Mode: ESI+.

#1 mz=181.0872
43.018 30 C2H3O+
43.054 49 C3H7+
71.049 100 C4H7O+
121.028 36 C7H5O2+ (loss of C3H8O)
135.080 25 C9H11O+ (loss of CH2O2)
139.038 56 C7H7O3+ (loss of C3H6)
152.047 25 C8H8O3+•
153.054 27 C8H9O3+ (loss of C2H4)
163.074 41 C10H11O2+ (loss of H2O)
181.085 38 precursor
Annotation: Ion formula C10H13O3+; adduct and structure open. May be an in-source fragment. Retention time: 9.2 min.

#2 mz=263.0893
43.055 50 C3H7+
69.069 96 C5H9+
81.070 49 C6H9+
91.055 46 C7H7+
93.068 57
105.069 100 C8H9+
125.095 54
133.101 64 C10H13+
142.934 46
147.115 65
Annotation: Ion formula C12H16NaO5+; adduct and structure open. Retention time: 9.2 min.
Chance of each structure for C12H16O5 [M+Na]+: CMPF, CCCc1oc(CCC(=O)O)c(C(=O)O)c1C: 0.11; CC(=O)OCC12COC(=O)C1(C)C1CCC2O1: 0.04; none of these: 0.85

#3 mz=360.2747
60.081 14 C3H10N+
69.069 15 C5H9+
83.086 14 C6H11+
85.028 62 C4H5O2+
105.067 13
110.103 15
144.102 32 C7H14NO2+
145.049 17 C6H9O4+
157.083 13
360.274 100 precursor
Annotation: [M+H]+ of CAR 12:0;O, C19H37NO5 (rule-based lipid annotation). Retention time: 9.3 min.

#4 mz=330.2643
60.080 15 C3H10N+
85.028 100 C4H5O2+
271.189 7 C15H27O4+ (loss of C3H9N)
330.263 23 precursor
Annotation: Lipid: CAR 11:0 (C18H35NO4, [M+H]+). The spectrum gives chain length, not branching or attachment site. Retention time: 9.3 min.

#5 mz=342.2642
60.080 12 C3H10N+
85.027 100
97.099 3
144.100 3
157.047 6
163.146 4
181.156 7
283.188 16
342.261 34 precursor
Annotation: acylcarnitine; CAR 12:1; C19H35NO4; [M+H]+. Retention time: 9.4 min.

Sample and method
Sample origin: Homo sapiens
MS platform: 6545 Q-TOF LC/MS
Dataset: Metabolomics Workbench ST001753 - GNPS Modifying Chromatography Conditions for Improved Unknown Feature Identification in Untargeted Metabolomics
